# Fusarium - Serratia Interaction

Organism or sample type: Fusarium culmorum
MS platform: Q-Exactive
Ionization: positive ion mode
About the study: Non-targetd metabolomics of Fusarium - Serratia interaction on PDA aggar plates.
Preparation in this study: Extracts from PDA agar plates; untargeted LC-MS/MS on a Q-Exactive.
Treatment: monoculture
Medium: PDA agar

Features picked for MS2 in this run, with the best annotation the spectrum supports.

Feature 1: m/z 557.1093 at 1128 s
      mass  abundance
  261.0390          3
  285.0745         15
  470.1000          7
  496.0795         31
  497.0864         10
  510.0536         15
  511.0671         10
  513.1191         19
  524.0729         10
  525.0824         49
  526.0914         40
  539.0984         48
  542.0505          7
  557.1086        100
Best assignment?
Composition C30H21O11+; not identified further. Confidence 0.91.
Annotated peaks: 261.0390 = C13H9O6+ | 285.0745 = C16H13O5+ | 470.1000 = C27H18O8+• | 496.0795 = C28H16O9+• | 497.0864 = C28H17O9+ (C2H4O2 lost) | 511.0671 = C28H15O10+ (C2H6O lost) | 513.1191 = C29H21O9+ (CO2 lost) | 524.0729 = C29H16O10+• | 525.0824 = C29H17O10+ (CH4O lost) | 526.0914 = C29H18O10+• | 539.0984 = C30H19O10+ (H2O lost) | 557.1086 = precursor

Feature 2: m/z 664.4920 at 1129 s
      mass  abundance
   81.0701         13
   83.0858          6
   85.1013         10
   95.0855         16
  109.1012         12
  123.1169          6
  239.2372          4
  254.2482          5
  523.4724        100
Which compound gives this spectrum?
phosphatidylethanolamine; PE 30:0; C35H70NO8P; [M+H]+.
Annotated peaks: 81.0701 = C6H9+ | 83.0858 = C6H11+ | 85.1013 = C6H13+ | 95.0855 = C7H11+ | 109.1012 = C8H13+ | 123.1169 = C9H15+ | 239.2372 = C16H31O+ | 254.2482 = C16H32NO+ | 523.4724 = C33H63O4+ (C2H8NO4P lost)

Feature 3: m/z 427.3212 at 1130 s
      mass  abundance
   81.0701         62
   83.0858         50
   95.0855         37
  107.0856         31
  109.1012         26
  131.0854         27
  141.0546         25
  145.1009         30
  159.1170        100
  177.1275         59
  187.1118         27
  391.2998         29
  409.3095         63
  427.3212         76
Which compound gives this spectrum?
Composition C28H43O3+; not identified further. Class: Steroids and steroid derivatives. Confidence 1.00.
Annotated peaks: 81.0701 = C6H9+ | 83.0858 = C6H11+ | 95.0855 = C7H11+ | 107.0856 = C8H11+ | 109.1012 = C8H13+ | 131.0854 = C10H11+ | 141.0546 = C7H9O3+ | 145.1009 = C11H13+ | 159.1170 = C12H15+ | 177.1275 = C12H17O+ | 187.1118 = C13H15O+ | 391.2998 = C28H39O+ (2 H2O lost) | 409.3095 = C28H41O2+ (H2O lost) | 427.3212 = precursor

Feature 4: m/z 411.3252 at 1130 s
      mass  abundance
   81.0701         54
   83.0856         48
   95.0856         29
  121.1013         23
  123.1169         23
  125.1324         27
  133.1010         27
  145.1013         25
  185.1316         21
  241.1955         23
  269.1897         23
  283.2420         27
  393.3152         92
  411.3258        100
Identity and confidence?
Composition C28H43O2+; not identified further. Confidence 1.00.
Annotated peaks: 81.0701 = C6H9+ | 83.0856 = C6H11+ | 95.0856 = C7H11+ | 121.1013 = C9H13+ | 123.1169 = C9H15+ | 125.1324 = C9H17+ | 133.1010 = C10H13+ | 145.1013 = C11H13+ | 185.1316 = C14H17+ | 241.1955 = C18H25+ (C10H18O2 lost) | 269.1897 = C19H25O+ (C9H18O lost) | 283.2420 = C21H31+ (C7H12O2 lost) | 393.3152 = C28H41O+ (H2O lost) | 411.3258 = precursor

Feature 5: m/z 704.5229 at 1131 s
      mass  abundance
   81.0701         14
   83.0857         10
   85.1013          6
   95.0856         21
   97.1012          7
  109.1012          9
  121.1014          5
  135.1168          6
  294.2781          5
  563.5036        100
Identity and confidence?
phosphatidylethanolamine; PE 33:1; C38H74NO8P; [M+H]+.
Annotated peaks: 81.0701 = C6H9+ | 83.0857 = C6H11+ | 85.1013 = C6H13+ | 95.0856 = C7H11+ | 97.1012 = C7H13+ | 109.1012 = C8H13+ | 121.1014 = C9H13+ | 135.1168 = C10H15+ | 294.2781 = C19H36NO+ | 563.5036 = C36H67O4+ (C2H8NO4P lost)

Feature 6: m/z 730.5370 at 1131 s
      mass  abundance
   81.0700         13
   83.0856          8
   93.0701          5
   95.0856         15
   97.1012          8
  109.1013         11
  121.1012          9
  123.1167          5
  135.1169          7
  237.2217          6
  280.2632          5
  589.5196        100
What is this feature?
phosphatidylethanolamine; PE 35:2; C40H76NO8P; [M+H]+.
Annotated peaks: 81.0700 = C6H9+ | 83.0856 = C6H11+ | 93.0701 = C7H9+ | 95.0856 = C7H11+ | 97.1012 = C7H13+ | 109.1013 = C8H13+ | 121.1012 = C9H13+ | 123.1167 = C9H15+ | 135.1169 = C10H15+ | 237.2217 = C16H29O+ | 280.2632 = C18H34NO+ | 589.5196 = C38H69O4+ (C2H8NO4P lost)

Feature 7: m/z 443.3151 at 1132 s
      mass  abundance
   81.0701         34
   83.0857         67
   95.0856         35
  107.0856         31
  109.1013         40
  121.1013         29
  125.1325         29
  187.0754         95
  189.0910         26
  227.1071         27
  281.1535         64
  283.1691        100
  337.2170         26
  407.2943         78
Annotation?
Composition C28H43O4+; not identified further. Confidence 1.00.
Annotated peaks: 81.0701 = C6H9+ | 83.0857 = C6H11+ | 95.0856 = C7H11+ | 107.0856 = C8H11+ | 109.1013 = C8H13+ | 121.1013 = C9H13+ | 125.1325 = C9H17+ | 187.0754 = C12H11O2+ | 189.0910 = C12H13O2+ | 227.1071 = C15H15O2+ | 283.1691 = C19H23O2+ (C9H20O2 lost) | 407.2943 = C28H39O2+ (2 H2O lost)

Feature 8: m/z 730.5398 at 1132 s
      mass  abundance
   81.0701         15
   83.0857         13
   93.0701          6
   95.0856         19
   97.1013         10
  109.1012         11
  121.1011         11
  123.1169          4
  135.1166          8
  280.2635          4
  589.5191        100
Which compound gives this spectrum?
phosphatidylethanolamine; PE 35:2; C40H76NO8P; [M+H]+. Only the total of carbons and double bonds is known.
Annotated peaks: 81.0701 = C6H9+ | 83.0857 = C6H11+ | 93.0701 = C7H9+ | 95.0856 = C7H11+ | 97.1013 = C7H13+ | 109.1012 = C8H13+ | 121.1011 = C9H13+ | 123.1169 = C9H15+ | 135.1166 = C10H15+ | 280.2635 = C18H34NO+ | 589.5191 = C38H69O4+ (C2H8NO4P lost)

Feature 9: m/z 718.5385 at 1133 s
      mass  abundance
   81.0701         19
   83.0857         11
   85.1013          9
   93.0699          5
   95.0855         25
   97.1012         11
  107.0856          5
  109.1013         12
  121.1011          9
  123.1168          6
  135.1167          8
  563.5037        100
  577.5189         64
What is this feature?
Level 3: PE 34:1 | C39H76NO8P | [M+H]+.
Annotated peaks: 81.0701 = C6H9+ | 83.0857 = C6H11+ | 85.1013 = C6H13+ | 93.0699 = C7H9+ | 95.0855 = C7H11+ | 97.1012 = C7H13+ | 107.0856 = C8H11+ | 109.1013 = C8H13+ | 121.1011 = C9H13+ | 123.1168 = C9H15+ | 135.1167 = C10H15+ | 563.5037 = C36H67O4+ (C3H10NO4P lost) | 577.5189 = C37H69O4+ (C2H8NO4P lost)

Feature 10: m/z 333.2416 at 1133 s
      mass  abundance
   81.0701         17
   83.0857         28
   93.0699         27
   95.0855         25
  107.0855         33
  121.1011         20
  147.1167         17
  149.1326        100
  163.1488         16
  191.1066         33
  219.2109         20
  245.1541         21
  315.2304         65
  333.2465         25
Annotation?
Composition C21H33O3+; not identified further. Confidence 1.00.
Annotated peaks: 81.0701 = C6H9+ | 83.0857 = C6H11+ | 93.0699 = C7H9+ | 95.0855 = C7H11+ | 107.0855 = C8H11+ | 121.1011 = C9H13+ | 147.1167 = C11H15+ (C10H18O3 lost) | 149.1326 = C11H17+ (C10H16O3 lost) | 163.1488 = C12H19+ (C9H14O3 lost) | 191.1066 = C12H15O2+ (C9H18O lost) | 219.2109 = C16H27+ (C5H6O3 lost) | 245.1541 = C16H21O2+ (C5H12O lost) | 315.2304 = C21H31O2+ (H2O lost) | 333.2465 = precursor
Structure candidates for C21H32O3 [M+H]+, most likely first: Demethylincisterol A3, CC(C)C(C)C=CC(C)C1CCC2C3=CC(=O)OC3(O)CCC21C 0.32 | Fusariumin C, CCC(C)C(C)C=CC(C)C1CCC2=C(C(=O)O)C(=O)CCC21C 0.05 | none of these 0.63

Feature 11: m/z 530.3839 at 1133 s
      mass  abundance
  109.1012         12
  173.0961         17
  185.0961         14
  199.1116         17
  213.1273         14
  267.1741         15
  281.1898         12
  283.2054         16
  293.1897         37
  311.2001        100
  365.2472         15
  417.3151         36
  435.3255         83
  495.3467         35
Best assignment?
Likely formula C32H48O5 ([M+NH4]+, ion C32H52NO5+). Confidence 0.92.
Annotated peaks: 109.1012 = C8H13+ | 173.0961 = C12H13O+ | 185.0961 = C13H13O+ | 199.1116 = C14H15O+ | 213.1273 = C15H17O+ | 267.1741 = C19H23O+ | 281.1898 = C20H25O+ | 283.2054 = C20H27O+ | 311.2001 = C21H27O2+ | 417.3151 = C30H41O+ (C2H11NO4 lost) | 435.3255 = C30H43O2+ (C2H9NO3 lost) | 495.3467 = C32H47O4+ (H2O + NH3 lost)

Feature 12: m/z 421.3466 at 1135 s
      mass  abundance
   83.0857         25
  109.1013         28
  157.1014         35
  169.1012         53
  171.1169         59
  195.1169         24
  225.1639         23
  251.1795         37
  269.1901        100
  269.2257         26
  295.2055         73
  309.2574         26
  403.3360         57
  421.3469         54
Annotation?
Composition C30H45O+; not identified further. Confidence 0.99.
Annotated peaks: 83.0857 = C6H11+ | 109.1013 = C8H13+ | 157.1014 = C12H13+ | 169.1012 = C13H13+ | 171.1169 = C13H15+ | 195.1169 = C15H15+ | 225.1639 = C17H21+ (C13H24O lost) | 251.1795 = C19H23+ (C11H22O lost) | 269.1901 = C19H25O+ (C11H20 lost) | 269.2257 = C20H29+ (C10H16O lost) | 295.2055 = C21H27O+ (C9H18 lost) | 309.2574 = C23H33+ (C7H12O lost) | 403.3360 = C30H43+ (H2O lost) | 421.3469 = precursor

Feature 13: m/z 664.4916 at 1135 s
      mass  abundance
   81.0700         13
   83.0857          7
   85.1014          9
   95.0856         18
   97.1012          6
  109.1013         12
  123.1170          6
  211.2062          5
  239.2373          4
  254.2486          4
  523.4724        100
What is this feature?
phosphatidylethanolamine; PE 30:0; C35H70NO8P; [M+H]+.
Annotated peaks: 81.0700 = C6H9+ | 83.0857 = C6H11+ | 85.1014 = C6H13+ | 95.0856 = C7H11+ | 97.1012 = C7H13+ | 109.1013 = C8H13+ | 123.1170 = C9H15+ | 211.2062 = C14H27O+ | 239.2373 = C16H31O+ | 254.2486 = C16H32NO+ | 523.4724 = C33H63O4+ (C2H8NO4P lost)

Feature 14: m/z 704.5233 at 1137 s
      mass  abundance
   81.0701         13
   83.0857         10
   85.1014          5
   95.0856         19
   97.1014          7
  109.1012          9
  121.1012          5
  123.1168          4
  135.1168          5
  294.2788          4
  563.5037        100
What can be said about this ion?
Level 3: PE 33:1 | C38H74NO8P | [M+H]+.
Annotated peaks: 81.0701 = C6H9+ | 83.0857 = C6H11+ | 85.1014 = C6H13+ | 95.0856 = C7H11+ | 97.1014 = C7H13+ | 109.1012 = C8H13+ | 121.1012 = C9H13+ | 123.1168 = C9H15+ | 135.1168 = C10H15+ | 294.2788 = C19H36NO+ | 563.5037 = C36H67O4+ (C2H8NO4P lost)

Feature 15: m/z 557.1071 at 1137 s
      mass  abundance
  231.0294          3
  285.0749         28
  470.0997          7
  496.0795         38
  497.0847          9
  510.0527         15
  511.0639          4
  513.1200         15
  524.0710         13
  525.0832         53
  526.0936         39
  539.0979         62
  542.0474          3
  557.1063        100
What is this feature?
Composition C30H21O11+; not identified further. Confidence 0.91.
Annotated peaks: 231.0294 = C12H7O5+ | 285.0749 = C16H13O5+ | 470.0997 = C27H18O8+• | 496.0795 = C28H16O9+• | 511.0639 = C28H15O10+ (C2H6O lost) | 513.1200 = C29H21O9+ (CO2 lost) | 525.0832 = C29H17O10+ (CH4O lost) | 539.0979 = C30H19O10+ (H2O lost) | 557.1063 = precursor

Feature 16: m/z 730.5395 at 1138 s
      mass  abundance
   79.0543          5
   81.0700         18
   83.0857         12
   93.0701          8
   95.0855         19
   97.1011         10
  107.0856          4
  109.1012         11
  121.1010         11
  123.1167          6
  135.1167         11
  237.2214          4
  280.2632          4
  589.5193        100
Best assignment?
Level 3: PE 35:2 | C40H76NO8P | [M+H]+.
Annotated peaks: 79.0543 = C6H7+ | 81.0700 = C6H9+ | 83.0857 = C6H11+ | 93.0701 = C7H9+ | 95.0855 = C7H11+ | 97.1011 = C7H13+ | 107.0856 = C8H11+ | 109.1012 = C8H13+ | 121.1010 = C9H13+ | 123.1167 = C9H15+ | 135.1167 = C10H15+ | 237.2214 = C16H29O+ | 280.2632 = C18H34NO+ | 589.5193 = C38H69O4+ (C2H8NO4P lost)

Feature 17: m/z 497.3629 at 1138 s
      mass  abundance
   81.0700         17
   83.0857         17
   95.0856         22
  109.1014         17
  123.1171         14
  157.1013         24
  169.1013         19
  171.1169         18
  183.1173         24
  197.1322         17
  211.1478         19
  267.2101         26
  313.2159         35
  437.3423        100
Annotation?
Composition C32H49O4+; not identified further. Confidence 0.94.
Annotated peaks: 81.0700 = C6H9+ | 83.0857 = C6H11+ | 95.0856 = C7H11+ | 109.1014 = C8H13+ | 123.1171 = C9H15+ | 157.1013 = C12H13+ | 169.1013 = C13H13+ | 171.1169 = C13H15+ | 183.1173 = C14H15+ | 197.1322 = C15H17+ | 211.1478 = C16H19+ | 267.2101 = C20H27+ | 313.2159 = C21H29O2+ (C11H20O2 lost) | 437.3423 = C30H45O2+ (C2H4O2 lost)
Structure candidates for C32H50O5 [M+H-H2O]+, most likely first: Integracide B, C=C(CCC(C)C1CC=C2C3=C(C(O)C(OC(C)=O)C21C)C1(C)CC(O)C(O)C(C)(C)C1CC3)C(C)C 0.10 | none of these 0.90

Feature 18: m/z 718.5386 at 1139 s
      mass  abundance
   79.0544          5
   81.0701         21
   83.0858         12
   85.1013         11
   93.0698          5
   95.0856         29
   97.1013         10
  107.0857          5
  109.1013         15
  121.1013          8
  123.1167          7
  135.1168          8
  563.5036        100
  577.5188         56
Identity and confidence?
Level 3: PE 34:1 | C39H76NO8P | [M+H]+. Sum composition; the individual chains are not resolved.
Annotated peaks: 79.0544 = C6H7+ | 81.0701 = C6H9+ | 83.0858 = C6H11+ | 85.1013 = C6H13+ | 93.0698 = C7H9+ | 95.0856 = C7H11+ | 97.1013 = C7H13+ | 107.0857 = C8H11+ | 109.1013 = C8H13+ | 121.1013 = C9H13+ | 123.1167 = C9H15+ | 135.1168 = C10H15+ | 563.5036 = C36H67O4+ (C3H10NO4P lost) | 577.5188 = C37H69O4+ (C2H8NO4P lost)

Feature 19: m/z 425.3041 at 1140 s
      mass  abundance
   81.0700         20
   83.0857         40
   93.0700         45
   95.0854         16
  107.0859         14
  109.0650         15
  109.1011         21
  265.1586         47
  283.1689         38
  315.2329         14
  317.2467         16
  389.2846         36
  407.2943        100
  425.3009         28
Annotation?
Composition C28H41O3+; not identified further. Confidence 1.00.
Annotated peaks: 81.0700 = C6H9+ | 83.0857 = C6H11+ | 93.0700 = C7H9+ | 95.0854 = C7H11+ | 107.0859 = C8H11+ | 109.0650 = C7H9O+ | 109.1011 = C8H13+ | 265.1586 = C19H21O+ (C9H20O2 lost) | 283.1689 = C19H23O2+ (C9H18O lost) | 315.2329 = C21H31O2+ (C7H10O lost) | 317.2467 = C21H33O2+ (C7H8O lost) | 389.2846 = C28H37O+ (2 H2O lost) | 407.2943 = C28H39O2+ (H2O lost) | 425.3009 = precursor

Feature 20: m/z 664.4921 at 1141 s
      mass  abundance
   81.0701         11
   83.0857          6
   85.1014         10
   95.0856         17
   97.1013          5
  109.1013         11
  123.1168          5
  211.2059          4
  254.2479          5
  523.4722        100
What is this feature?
Lipid: PE 30:0 (C35H70NO8P, [M+H]+).
Annotated peaks: 81.0701 = C6H9+ | 83.0857 = C6H11+ | 85.1014 = C6H13+ | 95.0856 = C7H11+ | 97.1013 = C7H13+ | 109.1013 = C8H13+ | 123.1168 = C9H15+ | 211.2059 = C14H27O+ | 254.2479 = C16H32NO+ | 523.4722 = C33H63O4+ (C2H8NO4P lost)

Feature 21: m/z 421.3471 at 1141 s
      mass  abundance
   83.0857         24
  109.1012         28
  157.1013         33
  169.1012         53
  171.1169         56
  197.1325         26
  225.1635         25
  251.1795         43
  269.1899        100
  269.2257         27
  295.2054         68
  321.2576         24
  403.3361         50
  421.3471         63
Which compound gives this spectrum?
Composition C30H45O+; not identified further. Confidence 0.99.
Annotated peaks: 83.0857 = C6H11+ | 109.1012 = C8H13+ | 157.1013 = C12H13+ | 169.1012 = C13H13+ | 171.1169 = C13H15+ | 197.1325 = C15H17+ | 225.1635 = C17H21+ (C13H24O lost) | 251.1795 = C19H23+ (C11H22O lost) | 269.1899 = C19H25O+ (C11H20 lost) | 269.2257 = C20H29+ (C10H16O lost) | 295.2054 = C21H27O+ (C9H18 lost) | 321.2576 = C24H33+ (C6H12O lost) | 403.3361 = C30H43+ (H2O lost) | 421.3471 = precursor

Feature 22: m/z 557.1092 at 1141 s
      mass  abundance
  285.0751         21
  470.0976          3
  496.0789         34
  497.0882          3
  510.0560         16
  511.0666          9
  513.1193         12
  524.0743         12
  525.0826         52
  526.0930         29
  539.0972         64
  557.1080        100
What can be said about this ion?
Composition C30H21O11+; not identified further. Confidence 0.91.
Annotated peaks: 285.0751 = C16H13O5+ | 496.0789 = C28H16O9+• | 497.0882 = C28H17O9+ (C2H4O2 lost) | 511.0666 = C28H15O10+ (C2H6O lost) | 513.1193 = C29H21O9+ (CO2 lost) | 524.0743 = C29H16O10+• | 525.0826 = C29H17O10+ (CH4O lost) | 526.0930 = C29H18O10+• | 539.0972 = C30H19O10+ (H2O lost) | 557.1080 = precursor

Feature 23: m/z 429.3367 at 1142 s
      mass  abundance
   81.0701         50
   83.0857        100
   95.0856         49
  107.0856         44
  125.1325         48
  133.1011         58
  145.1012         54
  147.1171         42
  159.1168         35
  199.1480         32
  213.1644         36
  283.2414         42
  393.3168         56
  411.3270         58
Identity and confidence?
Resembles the [M+H-H2O]+ spectrum of Deoxycholic acid (CC(CCC(=O)O)C1CCC2C3CCC4CC(O)CCC4(C)C3CC(O)C12C, m/z 375.2894); the precursor differs by +C4H6. Ion formula C28H45O3+. The formula is firmer than the structure.
Annotated peaks: 81.0701 = C6H9+ | 83.0857 = C6H11+ | 95.0856 = C7H11+ | 107.0856 = C8H11+ | 133.1011 = C10H13+ | 145.1012 = C11H13+ | 147.1171 = C11H15+ | 159.1168 = C12H15+ | 199.1480 = C15H19+ | 213.1644 = C16H21+ | 393.3168 = C28H41O+ (2 H2O lost) | 411.3270 = C28H43O2+ (H2O lost)

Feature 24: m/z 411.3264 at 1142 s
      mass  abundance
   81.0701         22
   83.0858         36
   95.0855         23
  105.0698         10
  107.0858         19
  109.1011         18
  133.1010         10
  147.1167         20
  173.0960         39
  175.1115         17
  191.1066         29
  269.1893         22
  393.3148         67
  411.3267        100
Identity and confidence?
Composition C28H43O2+; not identified further. Class: Steroids and steroid derivatives. Confidence 0.99.
Annotated peaks: 81.0701 = C6H9+ | 83.0858 = C6H11+ | 95.0855 = C7H11+ | 105.0698 = C8H9+ | 107.0858 = C8H11+ | 109.1011 = C8H13+ | 133.1010 = C10H13+ | 147.1167 = C11H15+ | 173.0960 = C12H13O+ | 175.1115 = C12H15O+ | 191.1066 = C12H15O2+ | 269.1893 = C19H25O+ (C9H18O lost) | 393.3148 = C28H41O+ (H2O lost) | 411.3267 = precursor

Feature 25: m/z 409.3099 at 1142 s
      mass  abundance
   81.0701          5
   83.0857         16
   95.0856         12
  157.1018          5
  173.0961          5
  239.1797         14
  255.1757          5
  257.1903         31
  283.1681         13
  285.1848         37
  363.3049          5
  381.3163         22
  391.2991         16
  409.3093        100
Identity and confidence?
Composition C28H41O2+; not identified further. Confidence 0.99.
Annotated peaks: 81.0701 = C6H9+ | 83.0857 = C6H11+ | 95.0856 = C7H11+ | 157.1018 = C12H13+ | 173.0961 = C12H13O+ | 239.1797 = C18H23+ (C10H18O2 lost) | 255.1757 = C18H23O+ (C10H18O lost) | 257.1903 = C18H25O+ (C10H16O lost) | 283.1681 = C19H23O2+ (C9H18 lost) | 285.1848 = C19H25O2+ (C9H16 lost) | 363.3049 = C27H39+ (CH2O2 lost) | 381.3163 = C27H41O+ (CO lost) | 391.2991 = C28H39O+ (H2O lost) | 409.3093 = precursor

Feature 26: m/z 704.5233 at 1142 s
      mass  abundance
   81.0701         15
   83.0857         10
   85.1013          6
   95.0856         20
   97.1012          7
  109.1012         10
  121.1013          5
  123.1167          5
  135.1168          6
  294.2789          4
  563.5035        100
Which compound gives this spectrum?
PE 33:1, C38H74NO8P, [M+H]+; phosphatidylethanolamine by its class-specific fragments. Sum composition; the individual chains are not resolved.
Annotated peaks: 81.0701 = C6H9+ | 83.0857 = C6H11+ | 85.1013 = C6H13+ | 95.0856 = C7H11+ | 97.1012 = C7H13+ | 109.1012 = C8H13+ | 121.1013 = C9H13+ | 123.1167 = C9H15+ | 135.1168 = C10H15+ | 294.2789 = C19H36NO+ | 563.5035 = C36H67O4+ (C2H8NO4P lost)

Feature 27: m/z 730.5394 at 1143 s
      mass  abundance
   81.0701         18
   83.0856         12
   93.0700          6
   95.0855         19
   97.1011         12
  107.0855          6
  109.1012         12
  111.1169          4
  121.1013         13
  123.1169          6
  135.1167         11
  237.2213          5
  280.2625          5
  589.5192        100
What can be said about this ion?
Lipid: PE 35:2 (C40H76NO8P, [M+H]+).
Annotated peaks: 81.0701 = C6H9+ | 83.0856 = C6H11+ | 93.0700 = C7H9+ | 95.0855 = C7H11+ | 97.1011 = C7H13+ | 107.0855 = C8H11+ | 109.1012 = C8H13+ | 111.1169 = C8H15+ | 121.1013 = C9H13+ | 123.1169 = C9H15+ | 135.1167 = C10H15+ | 237.2213 = C16H29O+ | 280.2625 = C18H34NO+ | 589.5192 = C38H69O4+ (C2H8NO4P lost)

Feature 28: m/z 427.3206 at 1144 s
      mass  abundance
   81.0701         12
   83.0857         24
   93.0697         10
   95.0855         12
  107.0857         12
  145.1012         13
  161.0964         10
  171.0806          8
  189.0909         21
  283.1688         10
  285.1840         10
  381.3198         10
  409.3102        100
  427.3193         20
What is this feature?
Composition C28H43O3+; not identified further. Confidence 0.97.
Annotated peaks: 81.0701 = C6H9+ | 83.0857 = C6H11+ | 93.0697 = C7H9+ | 95.0855 = C7H11+ | 107.0857 = C8H11+ | 145.1012 = C11H13+ | 161.0964 = C11H13O+ | 171.0806 = C12H11O+ | 189.0909 = C12H13O2+ | 283.1688 = C19H23O2+ (C9H20O lost) | 285.1840 = C19H25O2+ (C9H18O lost) | 409.3102 = C28H41O2+ (H2O lost) | 427.3193 = precursor

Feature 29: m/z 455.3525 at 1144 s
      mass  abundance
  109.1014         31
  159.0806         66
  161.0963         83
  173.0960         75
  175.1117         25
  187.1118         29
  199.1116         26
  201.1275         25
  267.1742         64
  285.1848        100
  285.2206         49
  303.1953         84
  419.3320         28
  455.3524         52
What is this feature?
Composition C30H47O3+; not identified further. Confidence 0.99.
Annotated peaks: 109.1014 = C8H13+ | 159.0806 = C11H11O+ | 161.0963 = C11H13O+ | 173.0960 = C12H13O+ | 175.1117 = C12H15O+ | 187.1118 = C13H15O+ | 199.1116 = C14H15O+ | 201.1275 = C14H17O+ | 267.1742 = C19H23O+ (C11H24O2 lost) | 285.1848 = C19H25O2+ (C11H22O lost) | 285.2206 = C20H29O+ (C10H18O2 lost) | 303.1953 = C19H27O3+ (C11H20 lost) | 419.3320 = C30H43O+ (2 H2O lost) | 455.3524 = precursor

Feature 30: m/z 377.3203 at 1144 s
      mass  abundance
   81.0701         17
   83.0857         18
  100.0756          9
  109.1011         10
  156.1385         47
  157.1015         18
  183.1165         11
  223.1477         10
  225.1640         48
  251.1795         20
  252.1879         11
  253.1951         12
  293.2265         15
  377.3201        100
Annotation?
Composition C28H41+; not identified further. Class: Steroids and steroid derivatives. Confidence 0.92.
Annotated peaks: 81.0701 = C6H9+ | 83.0857 = C6H11+ | 109.1011 = C8H13+ | 157.1015 = C12H13+ | 183.1165 = C14H15+ (C14H26 lost) | 223.1477 = C17H19+ (C11H22 lost) | 225.1640 = C17H21+ (C11H20 lost) | 251.1795 = C19H23+ (C9H18 lost) | 252.1879 = C19H24+• | 253.1951 = C19H25+ (C9H16 lost) | 293.2265 = C22H29+ (C6H12 lost) | 377.3201 = precursor
